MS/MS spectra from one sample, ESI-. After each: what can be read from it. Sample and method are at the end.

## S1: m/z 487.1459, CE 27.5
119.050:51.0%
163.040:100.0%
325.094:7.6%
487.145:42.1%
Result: C21H27O13-; most likely C21H28O13 as [M-H]-. No structure assigned. Class: Organooxygen compounds. (p = 0.99).
Assigned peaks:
m/z 119.050 C8H7O-
m/z 163.040 C9H7O3-
m/z 325.094 C15H17O8- loss of C6H10O5
m/z 487.145 C21H27O13- (precursor)

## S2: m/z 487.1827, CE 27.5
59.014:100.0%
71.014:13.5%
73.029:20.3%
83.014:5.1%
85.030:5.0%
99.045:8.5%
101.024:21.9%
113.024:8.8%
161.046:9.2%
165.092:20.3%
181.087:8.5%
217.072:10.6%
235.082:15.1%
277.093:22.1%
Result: Composition C22H31O12-; not identified further. (p = 0.97).
Assigned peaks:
m/z 59.014 C2H3O2-
m/z 71.014 C3H3O2-
m/z 73.029 C3H5O2-
m/z 83.014 C4H3O2-
m/z 85.030 C4H5O2-
m/z 99.045 C5H7O2-
m/z 101.024 C4H5O3-
m/z 113.024 C5H5O3-
m/z 161.046 C6H9O5-
m/z 165.092 C10H13O2-
m/z 181.087 C10H13O3-
m/z 217.072 C9H13O6-
m/z 235.082 C9H15O7-
m/z 277.093 C11H17O8-

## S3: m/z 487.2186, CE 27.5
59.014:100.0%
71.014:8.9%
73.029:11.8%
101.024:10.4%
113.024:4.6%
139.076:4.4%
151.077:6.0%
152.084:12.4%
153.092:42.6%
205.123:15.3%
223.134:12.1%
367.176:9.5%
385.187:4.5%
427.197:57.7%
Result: Composition C23H35O11-; not identified further. (p = 0.98).
Assigned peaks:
m/z 59.014 C2H3O2-
m/z 71.014 C3H3O2-
m/z 73.029 C3H5O2-
m/z 101.024 C4H5O3-
m/z 113.024 C5H5O3-
m/z 139.076 C8H11O2-
m/z 151.077 C9H11O2-
m/z 152.084 C9H12O2-•
m/z 153.092 C9H13O2-
m/z 205.123 C13H17O2-
m/z 223.134 C13H19O3-
m/z 367.176 C19H27O7- loss of C4H8O4
m/z 385.187 C19H29O8- loss of C4H6O3
m/z 427.197 C21H31O9- loss of C2H4O2

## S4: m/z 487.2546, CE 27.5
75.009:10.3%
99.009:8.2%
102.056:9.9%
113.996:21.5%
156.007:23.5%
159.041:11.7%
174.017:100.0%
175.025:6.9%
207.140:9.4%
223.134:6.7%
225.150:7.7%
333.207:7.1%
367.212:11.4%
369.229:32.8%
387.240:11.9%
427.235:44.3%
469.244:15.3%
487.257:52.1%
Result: Best ion formula, uncertain: C24H39O10-. (p = 0.84).
Assigned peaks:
m/z 75.009 C2H3O3-
m/z 99.009 C4H3O3-
m/z 113.996 C4H2O4-•
m/z 156.007 C6H4O5-•
m/z 174.017 C6H6O6-•
m/z 175.025 C6H7O6-
m/z 207.140 C13H19O2-
m/z 223.134 C13H19O3-
m/z 225.150 C13H21O3-
m/z 333.207 C20H29O4- loss of C4H10O6
m/z 367.212 C20H31O6- loss of C4H8O4
m/z 369.229 C20H33O6- loss of C4H6O4
m/z 387.240 C20H35O7- loss of C4H4O3
m/z 427.235 C22H35O8- loss of C2H4O2
m/z 469.244 C24H37O9- loss of H2O
m/z 487.257 C24H39O10- (precursor)

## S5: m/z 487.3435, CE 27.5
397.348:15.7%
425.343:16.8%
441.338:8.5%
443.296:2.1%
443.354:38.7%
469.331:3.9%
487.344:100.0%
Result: Composition C30H47O5-; not identified further. (p = 1.00).
Assigned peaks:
m/z 397.348 C28H45O- loss of C2H2O4
m/z 425.343 C29H45O2- loss of CH2O3
m/z 441.338 C29H45O3- loss of CH2O2
m/z 443.354 C29H47O3- loss of CO2
m/z 487.344 C30H47O5- (precursor)

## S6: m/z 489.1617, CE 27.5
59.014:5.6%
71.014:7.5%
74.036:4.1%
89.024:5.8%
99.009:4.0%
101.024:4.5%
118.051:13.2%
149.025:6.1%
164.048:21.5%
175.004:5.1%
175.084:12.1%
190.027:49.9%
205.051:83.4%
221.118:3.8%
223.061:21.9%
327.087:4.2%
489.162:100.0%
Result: C21H29O13-; most likely C21H30O13 as [M-H]-. No structure assigned. Class: Fatty Acyls. (p = 0.97).
Candidates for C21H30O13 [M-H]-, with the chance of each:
COc1cc(C=CC(=O)OCC2OC(OCC(O)C(O)CO)C(O)C(O)C2O)cc(OC)c1O (in silico) 0.21
none of these 0.79
Assigned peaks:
m/z 59.014 C2H3O2-
m/z 71.014 C3H3O2-
m/z 89.024 C3H5O3-
m/z 99.009 C4H3O3-
m/z 101.024 C4H5O3-
m/z 149.025 C8H5O3-
m/z 164.048 C9H8O3-•
m/z 190.027 C10H6O4-•
m/z 205.051 C11H9O4-
m/z 221.118 C13H17O3-
m/z 223.061 C11H11O5-
m/z 327.087 C18H15O6- loss of C3H14O7
m/z 489.162 C21H29O13- (precursor)

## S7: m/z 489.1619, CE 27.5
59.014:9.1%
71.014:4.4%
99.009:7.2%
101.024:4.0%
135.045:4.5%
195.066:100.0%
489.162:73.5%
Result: C21H29O13-; most likely C21H30O13 as [M-H]-. No structure assigned. Class: Organooxygen compounds. (p = 0.99).
Candidates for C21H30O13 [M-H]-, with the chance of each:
COc1cc(CCC(=O)O)ccc1OC1OC(CO)C(O)C(O)C1OC1OCC(O)(CO)C1O (in silico) 0.11
none of these 0.89
Assigned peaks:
m/z 59.014 C2H3O2-
m/z 71.014 C3H3O2-
m/z 99.009 C4H3O3-
m/z 101.024 C4H5O3-
m/z 135.045 C8H7O2-
m/z 195.066 C10H11O4-
m/z 489.162 C21H29O13- (precursor)

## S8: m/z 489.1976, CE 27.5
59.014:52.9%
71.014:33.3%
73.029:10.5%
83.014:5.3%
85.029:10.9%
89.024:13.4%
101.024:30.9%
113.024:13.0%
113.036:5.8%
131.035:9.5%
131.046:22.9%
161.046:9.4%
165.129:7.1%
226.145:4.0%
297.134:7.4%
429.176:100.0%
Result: C22H33O12-; most likely C20H30O10 as [M+CH3COO]-. No structure assigned. Class: Organooxygen compounds. (p = 0.83).
Assigned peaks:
m/z 59.014 C2H3O2-
m/z 71.014 C3H3O2-
m/z 73.029 C3H5O2-
m/z 83.014 C4H3O2-
m/z 85.029 C4H5O2-
m/z 89.024 C3H5O3-
m/z 101.024 C4H5O3-
m/z 113.024 C5H5O3-
m/z 131.035 C5H7O4-
m/z 161.046 C6H9O5-
m/z 165.129 C11H17O-
m/z 297.134 C15H21O6- loss of C7H12O6
m/z 429.176 C20H29O10- loss of C2H4O2

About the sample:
Species named by the depositors: Astragalus membranaceus
Mass spectrometer: Q Exactive
Dataset: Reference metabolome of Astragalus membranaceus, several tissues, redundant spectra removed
